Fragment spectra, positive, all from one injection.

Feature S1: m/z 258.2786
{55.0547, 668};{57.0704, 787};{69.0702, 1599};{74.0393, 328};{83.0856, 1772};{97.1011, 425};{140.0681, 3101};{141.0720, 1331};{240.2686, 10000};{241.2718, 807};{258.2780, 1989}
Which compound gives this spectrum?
Likely formula C16H35NO ([M+H]+, ion C16H36NO+). Estimated probability 0.98. RT = 305 s.
Peak assignments: 258.2780 C16H36NO+ (precursor); 240.2686 C16H34N+ loss of H2O; 97.1011 C7H13+ loss of C9H23NO; 83.0856 C6H11+ loss of C10H25NO; 69.0702 C5H9+ loss of C11H27NO; 57.0704 C4H9+; 55.0547 C4H7+
Possible structures for C16H35NO [M+H]+ (probability): 1-aminohexadecan-2-ol, CCCCCCCCCCCCCCC(O)CN (13%); CCCCCCCCCCCCC(O)CCCN (in silico) (3%); not listed (84%)

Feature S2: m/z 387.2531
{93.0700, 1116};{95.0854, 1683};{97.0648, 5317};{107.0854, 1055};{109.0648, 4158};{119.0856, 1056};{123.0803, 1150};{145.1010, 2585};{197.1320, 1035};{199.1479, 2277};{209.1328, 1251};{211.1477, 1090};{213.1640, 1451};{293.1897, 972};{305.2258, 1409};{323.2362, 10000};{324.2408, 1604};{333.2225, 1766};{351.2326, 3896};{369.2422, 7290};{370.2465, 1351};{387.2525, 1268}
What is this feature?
Ion formula C24H35O4+; adduct and structure open. Class: Steroids and steroid derivatives. Estimated probability 1.00. RT = 306 s.
Peak assignments: 387.2525 C24H35O4+ (precursor); 369.2422 C24H33O3+ loss of H2O; 351.2326 C24H31O2+ loss of 2 H2O; 333.2225 C24H29O+ loss of 3 H2O; 323.2362 C23H31O+ loss of CH2O2 + H2O; 305.2258 C23H29+ loss of CH6O4; 293.1897 C21H25O+ loss of C3H10O3; 213.1640 C16H21+ loss of C8H14O4; 211.1477 C16H19+ loss of C8H16O4; 209.1328 C16H17+ loss of C8H18O4; 199.1479 C15H19+ loss of C9H16O4; 197.1320 C15H17+ loss of C9H18O4; 145.1010 C11H13+; 123.0803 C8H11O+; 119.0856 C9H11+; 109.0648 C7H9O+; 107.0854 C8H11+; 97.0648 C6H9O+; 95.0854 C7H11+; 93.0700 C7H9+

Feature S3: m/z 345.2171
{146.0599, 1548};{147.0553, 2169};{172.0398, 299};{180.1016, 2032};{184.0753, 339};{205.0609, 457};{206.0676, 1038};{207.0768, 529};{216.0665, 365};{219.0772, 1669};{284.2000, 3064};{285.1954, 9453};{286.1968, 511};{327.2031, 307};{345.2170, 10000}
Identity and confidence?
Likely formula C20H28N2O3 ([M+H]+, ion C20H29N2O3+). Estimated probability 0.84. RT = 307 s.
Peak assignments: 345.2170 C20H29N2O3+ (precursor); 285.1954 C18H25N2O+ loss of C2H4O2; 284.2000 C19H26NO+ loss of CH3NO2; 219.0772 C11H11N2O3+ loss of C9H18; 207.0768 C10H11N2O3+ loss of C10H18; 206.0676 C10H10N2O3+•; 205.0609 C10H9N2O3+ loss of C10H20; 180.1016 C10H14NO2+ loss of C10H15NO; 147.0553 C8H7N2O+ loss of C12H22O2; 146.0599 C9H8NO+ loss of C11H21NO2

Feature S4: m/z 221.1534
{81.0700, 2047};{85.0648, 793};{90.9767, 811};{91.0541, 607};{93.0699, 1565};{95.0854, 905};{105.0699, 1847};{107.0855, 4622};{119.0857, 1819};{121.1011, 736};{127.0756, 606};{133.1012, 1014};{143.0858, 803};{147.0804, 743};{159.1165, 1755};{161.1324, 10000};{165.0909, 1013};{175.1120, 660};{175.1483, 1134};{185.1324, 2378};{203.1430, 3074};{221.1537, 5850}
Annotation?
Likely formula C14H20O2 ([M+H]+, ion C14H21O2+). Estimated probability 0.86. RT = 309 s.
Peak assignments: 221.1537 C14H21O2+ (precursor); 203.1430 C14H19O+ loss of H2O; 185.1324 C14H17+ loss of 2 H2O; 175.1483 C13H19+ loss of CH2O2; 175.1120 C12H15O+ loss of C2H6O; 165.0909 C10H13O2+ loss of C4H8; 161.1324 C12H17+ loss of C2H4O2; 159.1165 C12H15+ loss of C2H6O2; 147.0804 C10H11O+ loss of C4H10O; 143.0858 C11H11+ loss of C3H10O2; 133.1012 C10H13+ loss of C4H8O2; 127.0756 C7H11O2+ loss of C7H10; 121.1011 C9H13+ loss of C5H8O2; 119.0857 C9H11+ loss of C5H10O2; 107.0855 C8H11+ loss of C6H10O2; 105.0699 C8H9+ loss of C6H12O2; 95.0854 C7H11+ loss of C7H10O2; 93.0699 C7H9+ loss of C7H12O2; 91.0541 C7H7+ loss of C7H14O2; 85.0648 C5H9O+ loss of C9H12O; 81.0700 C6H9+ loss of C8H12O2

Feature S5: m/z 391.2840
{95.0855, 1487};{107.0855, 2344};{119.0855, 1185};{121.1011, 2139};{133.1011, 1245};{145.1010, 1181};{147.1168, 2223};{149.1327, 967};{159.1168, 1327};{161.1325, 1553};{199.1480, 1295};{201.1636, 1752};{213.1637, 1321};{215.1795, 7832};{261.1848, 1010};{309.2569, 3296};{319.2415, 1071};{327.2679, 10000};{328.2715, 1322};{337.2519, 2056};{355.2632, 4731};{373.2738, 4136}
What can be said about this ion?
Level 2: 12-Ketolithocholic acid | C24H38O4 | [M+H]+ | CC(CCC(=O)O)C1CCC2C3CCC4CC(O)CCC4(C)C3CC(=O)C12C. (Steroids and steroid derivatives). RT = 311 s.
Peak assignments: 373.2738 C24H37O3+ loss of H2O; 355.2632 C24H35O2+ loss of 2 H2O; 337.2519 C24H33O+ loss of 3 H2O; 327.2679 C23H35O+ loss of CH2O2 + H2O; 319.2415 C24H31+ loss of H8O4; 309.2569 C23H33+ loss of CH6O4; 261.1848 C17H25O2+ loss of C7H14O2; 215.1795 C16H23+ loss of C8H16O4; 213.1637 C16H21+ loss of C8H18O4; 201.1636 C15H21+ loss of C9H18O4; 199.1480 C15H19+ loss of C9H20O4; 161.1325 C12H17+; 159.1168 C12H15+; 149.1327 C11H17+; 147.1168 C11H15+; 145.1010 C11H13+; 133.1011 C10H13+; 121.1011 C9H13+; 119.0855 C9H11+; 107.0855 C8H11+; 95.0855 C7H11+

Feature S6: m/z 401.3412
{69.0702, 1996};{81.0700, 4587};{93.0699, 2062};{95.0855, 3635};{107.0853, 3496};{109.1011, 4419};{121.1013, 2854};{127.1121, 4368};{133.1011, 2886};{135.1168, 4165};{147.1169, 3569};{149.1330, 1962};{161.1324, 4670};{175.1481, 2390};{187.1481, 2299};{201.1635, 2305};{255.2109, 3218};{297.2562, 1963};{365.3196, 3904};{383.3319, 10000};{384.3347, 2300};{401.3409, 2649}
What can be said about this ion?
Likely formula C27H44O2 ([M+H]+, ion C27H45O2+). Class: Steroids and steroid derivatives. Estimated probability 0.70. RT = 313 s.
Peak assignments: 401.3409 C27H45O2+ (precursor); 383.3319 C27H43O+ loss of H2O; 365.3196 C27H41+ loss of 2 H2O; 255.2109 C19H27+ loss of C8H18O2; 201.1635 C15H21+; 187.1481 C14H19+; 175.1481 C13H19+; 161.1324 C12H17+; 149.1330 C11H17+; 147.1169 C11H15+; 135.1168 C10H15+; 133.1011 C10H13+; 127.1121 C8H15O+; 121.1013 C9H13+; 109.1011 C8H13+; 107.0853 C8H11+; 95.0855 C7H11+; 93.0699 C7H9+; 81.0700 C6H9+; 69.0702 C5H9+
Possible structures for C27H44O2 [M+H]+ (probability): 24-oxocholesterol (LMST01010133), CC(C)C(=O)CCC(C)C1CCC2C3CC=C4CC(O)CCC4(C)C3CCC12C (24%); CC(CCC1OC1(C)C)C1CCC2C3C=CC4CC(O)CCC4(C)C3CCC12C (4%); CCCC(=O)CCC(C)C1CCC2C3CC=C4CC(O)CCC4(C)C3CCC12C (4%); CC(C)C(=O)CC(C)C1CCC2C3CC=C4CC(C)(O)CCC4(C)C3CCC12C (3%); not listed (65%)

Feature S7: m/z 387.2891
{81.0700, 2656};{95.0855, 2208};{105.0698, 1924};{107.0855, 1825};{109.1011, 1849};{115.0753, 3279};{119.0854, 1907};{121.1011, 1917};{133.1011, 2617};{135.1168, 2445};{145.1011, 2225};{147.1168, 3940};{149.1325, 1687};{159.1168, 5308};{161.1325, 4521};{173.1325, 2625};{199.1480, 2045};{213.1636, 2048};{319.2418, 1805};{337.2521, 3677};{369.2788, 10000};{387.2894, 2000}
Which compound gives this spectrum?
Ion formula C25H39O3+; adduct and structure open. Class: Steroids and steroid derivatives. Estimated probability 1.00. RT = 317 s.
Peak assignments: 387.2894 C25H39O3+ (precursor); 369.2788 C25H37O2+ loss of H2O; 337.2521 C24H33O+ loss of CH6O2; 319.2418 C24H31+ loss of CH8O3; 213.1636 C16H21+ loss of C9H18O3; 199.1480 C15H19+ loss of C10H20O3; 173.1325 C13H17+; 161.1325 C12H17+; 159.1168 C12H15+; 149.1325 C11H17+; 147.1168 C11H15+; 145.1011 C11H13+; 135.1168 C10H15+; 133.1011 C10H13+; 121.1011 C9H13+; 119.0854 C9H11+; 115.0753 C6H11O2+; 109.1011 C8H13+; 107.0855 C8H11+; 105.0698 C8H9+; 95.0855 C7H11+; 81.0700 C6H9+

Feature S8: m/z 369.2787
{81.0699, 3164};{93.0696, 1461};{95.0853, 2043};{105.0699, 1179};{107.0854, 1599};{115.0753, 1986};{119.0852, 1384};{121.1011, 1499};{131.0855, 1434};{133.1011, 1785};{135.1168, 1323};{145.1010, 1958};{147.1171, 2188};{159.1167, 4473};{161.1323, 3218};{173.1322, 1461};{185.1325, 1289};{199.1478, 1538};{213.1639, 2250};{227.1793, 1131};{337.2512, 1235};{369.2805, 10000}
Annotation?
Ion formula C25H37O2+; adduct and structure open. Class: Steroids and steroid derivatives. Estimated probability 1.00. Co-elutes with S7, which gives this ion as a fragment: possibly formed in the source. RT = 318 s.
Peak assignments: 369.2805 C25H37O2+ (precursor); 227.1793 C17H23+ loss of C8H14O2; 213.1639 C16H21+ loss of C9H16O2; 199.1478 C15H19+ loss of C10H18O2; 185.1325 C14H17+ loss of C11H20O2; 173.1322 C13H17+ loss of C12H20O2; 161.1323 C12H17+; 159.1167 C12H15+; 147.1171 C11H15+; 145.1010 C11H13+; 135.1168 C10H15+; 133.1011 C10H13+; 131.0855 C10H11+; 121.1011 C9H13+; 119.0852 C9H11+; 115.0753 C6H11O2+; 107.0854 C8H11+; 105.0699 C8H9+; 95.0853 C7H11+; 93.0696 C7H9+; 81.0699 C6H9+

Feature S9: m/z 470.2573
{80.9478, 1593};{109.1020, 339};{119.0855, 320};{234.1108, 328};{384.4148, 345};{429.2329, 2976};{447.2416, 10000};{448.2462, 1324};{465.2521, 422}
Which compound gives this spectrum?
Not annotated. RT = 320 s

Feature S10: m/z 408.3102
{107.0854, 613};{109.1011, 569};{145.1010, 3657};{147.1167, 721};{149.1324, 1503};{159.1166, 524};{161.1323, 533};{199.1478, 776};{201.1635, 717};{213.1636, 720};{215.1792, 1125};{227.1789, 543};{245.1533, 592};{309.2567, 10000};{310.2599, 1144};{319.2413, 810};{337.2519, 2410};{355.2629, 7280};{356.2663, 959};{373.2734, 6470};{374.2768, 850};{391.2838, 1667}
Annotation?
Level 3: C24H38O4 | [M+NH4]+ | 12-Ketolithocholic acid or isomer | CC(CCC(=O)O)C1CCC2C3CCC4CC(O)CCC4(C)C3CC(=O)C12C. (Steroids and steroid derivatives). RT = 324 s.
Peak assignments: 391.2838 C24H39O4+ loss of NH3; 373.2734 C24H37O3+ loss of H2O + NH3; 355.2629 C24H35O2+ loss of 2 H2O + NH3; 337.2519 C24H33O+ loss of H9NO3; 309.2567 C23H33+ loss of CH9NO4; 215.1792 C16H23+ loss of C8H19NO4; 213.1636 C16H21+ loss of C8H21NO4; 201.1635 C15H21+; 199.1478 C15H19+; 161.1323 C12H17+; 159.1166 C12H15+; 149.1324 C11H17+; 147.1167 C11H15+; 145.1010 C11H13+; 109.1011 C8H13+; 107.0854 C8H11+

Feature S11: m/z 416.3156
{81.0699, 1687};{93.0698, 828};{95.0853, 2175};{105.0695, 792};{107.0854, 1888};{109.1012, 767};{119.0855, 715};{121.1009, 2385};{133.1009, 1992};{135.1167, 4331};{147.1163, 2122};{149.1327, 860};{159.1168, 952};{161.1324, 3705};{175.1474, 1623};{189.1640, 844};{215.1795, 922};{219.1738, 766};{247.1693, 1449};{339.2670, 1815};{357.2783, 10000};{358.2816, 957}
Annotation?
Ion formula C26H42NO3+; adduct and structure open. Class: Steroids and steroid derivatives. Estimated probability 0.96. RT = 325 s.
Peak assignments: 357.2783 C24H37O2+ loss of C2H5NO; 339.2670 C24H35O+ loss of C2H7NO2; 247.1693 C16H23O2+ loss of C10H19NO; 219.1738 C15H23O+ loss of C11H19NO2; 215.1795 C16H23+; 189.1640 C14H21+; 175.1474 C13H19+; 161.1324 C12H17+; 159.1168 C12H15+; 149.1327 C11H17+; 147.1163 C11H15+; 135.1167 C10H15+; 133.1009 C10H13+; 121.1009 C9H13+; 119.0855 C9H11+; 109.1012 C8H13+; 107.0854 C8H11+; 105.0695 C8H9+; 95.0853 C7H11+; 93.0698 C7H9+; 81.0699 C6H9+

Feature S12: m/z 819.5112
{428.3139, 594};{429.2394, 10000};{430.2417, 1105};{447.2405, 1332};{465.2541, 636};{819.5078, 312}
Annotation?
Unassigned. RT = 326 s

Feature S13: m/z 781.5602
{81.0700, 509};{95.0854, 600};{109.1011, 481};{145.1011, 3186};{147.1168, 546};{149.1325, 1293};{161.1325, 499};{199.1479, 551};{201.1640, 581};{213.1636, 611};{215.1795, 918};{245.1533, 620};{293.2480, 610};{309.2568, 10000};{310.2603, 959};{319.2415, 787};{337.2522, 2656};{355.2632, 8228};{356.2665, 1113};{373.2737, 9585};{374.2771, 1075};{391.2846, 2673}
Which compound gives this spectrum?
Ion formula C48H77O8+; adduct and structure open. Class: Steroids and steroid derivatives. Estimated probability 1.00. RT = 326 s.
Peak assignments: 391.2846 C24H39O4+; 373.2737 C24H37O3+; 355.2632 C24H35O2+; 337.2522 C24H33O+; 319.2415 C24H31+; 309.2568 C23H33+; 293.2480 C19H33O2+; 245.1533 C16H21O2+; 215.1795 C16H23+; 213.1636 C16H21+; 201.1640 C15H21+; 199.1479 C15H19+; 161.1325 C12H17+; 149.1325 C11H17+; 147.1168 C11H15+; 145.1011 C11H13+; 109.1011 C8H13+; 95.0854 C7H11+; 81.0700 C6H9+

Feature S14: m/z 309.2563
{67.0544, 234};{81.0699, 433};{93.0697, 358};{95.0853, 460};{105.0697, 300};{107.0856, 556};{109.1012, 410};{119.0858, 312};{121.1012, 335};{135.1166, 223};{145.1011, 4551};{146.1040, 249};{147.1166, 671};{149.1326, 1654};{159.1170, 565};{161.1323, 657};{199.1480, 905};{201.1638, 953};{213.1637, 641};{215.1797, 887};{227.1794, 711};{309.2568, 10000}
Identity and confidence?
Ion formula C23H33+; adduct and structure open. May be an in-source fragment. Estimated probability 0.97. RT = 326 s.
Peak assignments: 309.2568 C23H33+ (precursor); 227.1794 C17H23+ loss of C6H10; 215.1797 C16H23+ loss of C7H10; 213.1637 C16H21+ loss of C7H12; 201.1638 C15H21+ loss of C8H12; 199.1480 C15H19+ loss of C8H14; 161.1323 C12H17+ loss of C11H16; 159.1170 C12H15+ loss of C11H18; 149.1326 C11H17+ loss of C12H16; 147.1166 C11H15+ loss of C12H18; 145.1011 C11H13+ loss of C12H20; 135.1166 C10H15+ loss of C13H18; 121.1012 C9H13+ loss of C14H20; 119.0858 C9H11+ loss of C14H22; 109.1012 C8H13+; 107.0856 C8H11+; 105.0697 C8H9+; 95.0853 C7H11+; 93.0697 C7H9+; 81.0699 C6H9+; 67.0544 C5H7+

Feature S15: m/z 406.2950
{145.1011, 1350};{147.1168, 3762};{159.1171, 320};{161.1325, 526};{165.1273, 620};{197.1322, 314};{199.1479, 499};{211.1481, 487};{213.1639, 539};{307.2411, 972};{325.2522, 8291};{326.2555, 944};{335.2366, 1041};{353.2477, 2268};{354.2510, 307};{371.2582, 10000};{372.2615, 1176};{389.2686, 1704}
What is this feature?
Ion formula C24H40NO4+; adduct and structure open. Class: Steroids and steroid derivatives. Estimated probability 1.00. RT = 329 s.
Peak assignments: 389.2686 C24H37O4+ loss of NH3; 371.2582 C24H35O3+ loss of H2O + NH3; 353.2477 C24H33O2+ loss of 2 H2O + NH3; 335.2366 C24H31O+ loss of H9NO3; 325.2522 C23H33O+ loss of CH7NO3; 307.2411 C23H31+ loss of CH9NO4; 213.1639 C16H21+ loss of C8H19NO4; 211.1481 C16H19+ loss of C8H21NO4; 199.1479 C15H19+; 165.1273 C11H17O+; 161.1325 C12H17+; 147.1168 C11H15+; 145.1011 C11H13+

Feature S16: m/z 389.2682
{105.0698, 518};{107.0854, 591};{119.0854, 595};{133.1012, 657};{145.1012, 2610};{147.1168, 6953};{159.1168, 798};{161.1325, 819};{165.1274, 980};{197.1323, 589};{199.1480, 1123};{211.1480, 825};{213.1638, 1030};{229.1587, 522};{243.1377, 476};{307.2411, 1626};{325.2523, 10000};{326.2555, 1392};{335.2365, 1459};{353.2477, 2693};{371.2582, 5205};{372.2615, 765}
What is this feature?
Ion formula C24H37O4+; adduct and structure open. Class: Steroids and steroid derivatives. Estimated probability 1.00. RT = 329 s.
Peak assignments: 371.2582 C24H35O3+ loss of H2O; 353.2477 C24H33O2+ loss of 2 H2O; 335.2365 C24H31O+ loss of 3 H2O; 325.2523 C23H33O+ loss of CH2O2 + H2O; 307.2411 C23H31+ loss of CH6O4; 243.1377 C16H19O2+ loss of C8H18O2; 229.1587 C16H21O+ loss of C8H16O3; 213.1638 C16H21+ loss of C8H16O4; 211.1480 C16H19+ loss of C8H18O4; 199.1480 C15H19+ loss of C9H18O4; 197.1323 C15H17+ loss of C9H20O4; 165.1274 C11H17O+; 161.1325 C12H17+; 159.1168 C12H15+; 147.1168 C11H15+; 145.1012 C11H13+; 133.1012 C10H13+; 119.0854 C9H11+; 107.0854 C8H11+; 105.0698 C8H9+

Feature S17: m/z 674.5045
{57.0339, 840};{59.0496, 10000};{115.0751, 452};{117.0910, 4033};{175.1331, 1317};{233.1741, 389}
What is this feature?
Best structure, with high confidence: PPG (11), CC(O)COC(C)COC(C)COC(C)COC(C)COC(C)COC(C)COC(C)COC(C)COC(C)COC(C)CO (C33H68O12, [M+NH4]+). Class: Organooxygen compounds. Estimated probability 0.94. RT = 334 s.
Peak assignments: 175.1331 C9H19O3+; 117.0910 C6H13O2+; 115.0751 C6H11O2+; 59.0496 C3H7O+; 57.0339 C3H5O+
Possible structures for C33H68O12 [M+NH4]+ (probability): PPG (11), CC(O)COC(C)COC(C)COC(C)COC(C)COC(C)COC(C)COC(C)COC(C)COC(C)COC(C)CO (94%); not listed (6%)

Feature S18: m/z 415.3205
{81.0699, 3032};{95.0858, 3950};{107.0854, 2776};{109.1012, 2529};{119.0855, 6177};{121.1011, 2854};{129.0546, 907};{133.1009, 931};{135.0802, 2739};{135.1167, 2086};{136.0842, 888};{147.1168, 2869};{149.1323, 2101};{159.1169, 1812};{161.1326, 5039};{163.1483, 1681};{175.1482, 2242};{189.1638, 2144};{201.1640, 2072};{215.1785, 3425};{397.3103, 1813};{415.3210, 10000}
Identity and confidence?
Ion formula C27H43O3+; adduct and structure open. Class: Steroids and steroid derivatives. Estimated probability 1.00. RT = 340 s.
Peak assignments: 415.3210 C27H43O3+ (precursor); 397.3103 C27H41O2+ loss of H2O; 215.1785 C16H23+; 201.1640 C15H21+; 189.1638 C14H21+; 175.1482 C13H19+; 163.1483 C12H19+; 161.1326 C12H17+; 159.1169 C12H15+; 149.1323 C11H17+; 147.1168 C11H15+; 135.1167 C10H15+; 135.0802 C9H11O+; 133.1009 C10H13+; 129.0546 C6H9O3+; 121.1011 C9H13+; 119.0855 C9H11+; 109.1012 C8H13+; 107.0854 C8H11+; 95.0858 C7H11+; 81.0699 C6H9+

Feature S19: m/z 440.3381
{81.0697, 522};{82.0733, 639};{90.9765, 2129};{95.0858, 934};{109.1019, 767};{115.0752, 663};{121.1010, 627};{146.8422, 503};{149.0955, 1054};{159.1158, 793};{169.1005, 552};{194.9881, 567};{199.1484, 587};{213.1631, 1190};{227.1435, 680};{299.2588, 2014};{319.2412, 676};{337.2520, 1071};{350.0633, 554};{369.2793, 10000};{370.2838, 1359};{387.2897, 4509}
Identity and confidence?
[M+NH4]+ of C25H42O5. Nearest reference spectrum Cholic Acid, Methyl Ester, C1(C(C)CCC(=O)OC)CCC2C3C(O)CC4CC(O)CCC4(C)C3CC(O)C12C; the fit is partial, so an isomer is as likely. Belongs to Lipids and lipid-like molecules > Steroids and steroid derivatives. RT = 341 s.
Peak assignments: 387.2897 C25H39O3+ loss of 2 H2O + NH3; 369.2793 C25H37O2+ loss of H9NO3; 337.2520 C24H33O+ loss of CH13NO4; 213.1631 C16H21+; 199.1484 C15H19+; 115.0752 C6H11O2+

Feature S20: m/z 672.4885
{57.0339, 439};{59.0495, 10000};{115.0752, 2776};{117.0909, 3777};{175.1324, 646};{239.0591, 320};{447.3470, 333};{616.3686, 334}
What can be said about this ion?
Likely formula C33H66O12 ([M+NH4]+, ion C33H70NO12+). Class: Organooxygen compounds. Estimated probability 0.97. RT = 341 s.
Peak assignments: 175.1324 C9H19O3+; 117.0909 C6H13O2+; 115.0752 C6H11O2+; 59.0495 C3H7O+; 57.0339 C3H5O+
Possible structures for C33H66O12 [M+NH4]+ (probability): CC(O)COC(C)COC(C)COC(C)COC(C)COC(C)COC(C)COC(C)COC(C)COC(C)COCC1CO1 (in silico) (8%); CC(CO)OCC(C)OCC(C)OCC(C)OCC(C)OCC(C)OCC(C)OCC(C)OCC(C)OCC(C)OCC1CO1 (in silico) (3%); not listed (89%)

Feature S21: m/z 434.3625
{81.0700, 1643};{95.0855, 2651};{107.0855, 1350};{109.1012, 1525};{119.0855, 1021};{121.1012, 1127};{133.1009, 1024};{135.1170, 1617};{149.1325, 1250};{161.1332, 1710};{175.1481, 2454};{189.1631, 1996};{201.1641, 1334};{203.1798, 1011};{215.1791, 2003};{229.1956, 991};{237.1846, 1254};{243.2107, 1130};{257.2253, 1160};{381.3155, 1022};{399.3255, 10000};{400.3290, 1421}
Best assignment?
Ion formula C27H48NO3+; adduct and structure open. Class: Steroids and steroid derivatives. Estimated probability 1.00. RT = 342 s.
Peak assignments: 399.3255 C27H43O2+ loss of H2O + NH3; 381.3155 C27H41O+ loss of 2 H2O + NH3; 243.2107 C18H27+ loss of C9H21NO3; 237.1846 C15H25O2+ loss of C12H23NO; 229.1956 C17H25+; 215.1791 C16H23+; 203.1798 C15H23+; 201.1641 C15H21+; 189.1631 C14H21+; 175.1481 C13H19+; 161.1332 C12H17+; 149.1325 C11H17+; 135.1170 C10H15+; 133.1009 C10H13+; 121.1012 C9H13+; 119.0855 C9H11+; 109.1012 C8H13+; 107.0855 C8H11+; 95.0855 C7H11+; 81.0700 C6H9+
Possible structures for C27H44O3 [M+NH4]+ (probability): 3-hydroxy-5-cholestenoic acid, CC(CCCC(C)C1CCC2C3CC=C4CC(O)CCC4(C)C3CCC12C)C(=O)O (30%); not listed (70%)

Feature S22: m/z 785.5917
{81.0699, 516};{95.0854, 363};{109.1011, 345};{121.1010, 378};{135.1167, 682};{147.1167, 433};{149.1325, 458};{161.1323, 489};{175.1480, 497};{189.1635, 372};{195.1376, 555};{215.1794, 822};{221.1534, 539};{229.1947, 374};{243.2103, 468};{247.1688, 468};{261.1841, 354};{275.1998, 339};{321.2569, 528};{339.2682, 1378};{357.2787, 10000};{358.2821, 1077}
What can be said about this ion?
Ion formula C48H81O8+; adduct and structure open. Class: Steroids and steroid derivatives. Estimated probability 1.00. RT = 344 s.
Peak assignments: 357.2787 C24H37O2+; 339.2682 C24H35O+; 321.2569 C24H33+; 247.1688 C16H23O2+; 243.2103 C18H27+; 221.1534 C14H21O2+; 215.1794 C16H23+; 195.1376 C12H19O2+; 175.1480 C13H19+; 161.1323 C12H17+; 149.1325 C11H17+; 147.1167 C11H15+; 135.1167 C10H15+; 81.0699 C6H9+
Possible structures for C24H40O4 [2M+H]+ (probability): Deoxycholic acid, CC(CCC(=O)O)C1CCC2C3CCC4CC(O)CCC4(C)C3CC(O)C12C (30%); ChenoDeoxyCholic acid, CC(CCC(=O)O)C1CCC2C3C(O)CC4CC(O)CCC4(C)C3CCC12C (13%); Hyodeoxycholic acid, CC(CCC(=O)O)C1CCC2C3CC(O)C4CC(O)CCC4(C)C3CCC12C (5%); CC(CCC(=O)O)C1CCC2C3CCC4CC(O)CCC4(C)C3C(O)CC12C (4%); 1beta,3alpha-Dihydroxy-5beta-cholan-24-oic Acid, CC(CCC(=O)O)C1CCC2C3CCC4CC(O)CC(O)C4(C)C3CCC12C (3%); not listed (45%)

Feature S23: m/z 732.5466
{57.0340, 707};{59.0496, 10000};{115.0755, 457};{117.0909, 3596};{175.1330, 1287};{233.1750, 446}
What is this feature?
Best structure, with high confidence: PPG (12), CC(O)COC(C)COC(C)COC(C)COC(C)COC(C)COC(C)COC(C)COC(C)COC(C)COC(C)COC(C)CO (C36H74O13, [M+NH4]+). Class: Organooxygen compounds. Estimated probability 0.95. RT = 349 s.
Peak assignments: 233.1750 C12H25O4+; 175.1330 C9H19O3+; 117.0909 C6H13O2+; 115.0755 C6H11O2+; 59.0496 C3H7O+; 57.0340 C3H5O+
Possible structures for C36H74O13 [M+NH4]+ (probability): PPG (12), CC(O)COC(C)COC(C)COC(C)COC(C)COC(C)COC(C)COC(C)COC(C)COC(C)COC(C)COC(C)CO (95%); not listed (5%)

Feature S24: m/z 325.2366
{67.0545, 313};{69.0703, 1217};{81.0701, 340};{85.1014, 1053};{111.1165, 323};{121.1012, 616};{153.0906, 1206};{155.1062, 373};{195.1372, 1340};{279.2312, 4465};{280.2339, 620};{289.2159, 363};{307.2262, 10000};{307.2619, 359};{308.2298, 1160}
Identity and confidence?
Likely formula C19H32O4 ([M+H]+, ion C19H33O4+). Estimated probability 0.97. RT = 355 s.
Peak assignments: 307.2262 C19H31O3+ loss of H2O; 279.2312 C18H31O2+ loss of CH2O2; 195.1372 C12H19O2+ loss of C7H14O2; 153.0906 C9H13O2+ loss of C10H20O2; 121.1012 C9H13+; 85.1014 C6H13+; 69.0703 C5H9+

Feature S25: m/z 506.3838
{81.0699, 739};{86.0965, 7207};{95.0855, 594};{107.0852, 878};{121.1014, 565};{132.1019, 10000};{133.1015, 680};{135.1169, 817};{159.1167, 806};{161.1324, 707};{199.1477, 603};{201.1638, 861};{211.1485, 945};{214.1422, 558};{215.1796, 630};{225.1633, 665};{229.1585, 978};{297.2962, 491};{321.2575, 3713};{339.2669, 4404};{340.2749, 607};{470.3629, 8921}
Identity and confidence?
Likely formula C30H51NO5 ([M+H]+, ion C30H52NO5+). Class: Steroids and steroid derivatives. Estimated probability 0.98. RT = 358 s.
Peak assignments: 470.3629 C30H48NO3+ loss of 2 H2O; 229.1585 C16H21O+; 225.1633 C17H21+; 215.1796 C16H23+; 211.1485 C16H19+; 201.1638 C15H21+; 199.1477 C15H19+; 161.1324 C12H17+; 159.1167 C12H15+; 135.1169 C10H15+; 133.1015 C10H13+; 132.1019 C6H14NO2+; 121.1014 C9H13+; 107.0852 C8H11+; 95.0855 C7H11+; 86.0965 C5H12N+; 81.0699 C6H9+
Possible structures for C30H51NO5 [M+H]+ (probability): leucinodeoxycholic acid, CC(C)CC(NC(=O)CCC(C)C1CCC2C3CCC4CC(O)CCC4(C)C3CC(O)C12C)C(=O)O (49%); Ile-DCA, CCC(C)C(NC(=O)CCC(C)C1CCC2C3CCC4CC(O)CCC4(C)C3CC(O)C12C)C(=O)O (11%); Leucine conjugated chenodeoxycholic acid, CC(C)CC(NC(=O)CCC(C)C1CCC2C3C(O)CC4CC(O)CCC4(C)C3CCC12C)C(=O)O (3%); not listed (37%)

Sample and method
Source: Mus musculus
Instrument: Q Exactive
Preparation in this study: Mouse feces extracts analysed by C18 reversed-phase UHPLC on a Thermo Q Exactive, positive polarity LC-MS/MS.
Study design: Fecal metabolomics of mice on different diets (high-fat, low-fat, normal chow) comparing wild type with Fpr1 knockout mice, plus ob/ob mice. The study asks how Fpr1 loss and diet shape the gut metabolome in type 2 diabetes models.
Medium: low-fat diet
Material: feces
Genotype: Fpr1 knockout
Title: SEED - Fpr1
Keywords: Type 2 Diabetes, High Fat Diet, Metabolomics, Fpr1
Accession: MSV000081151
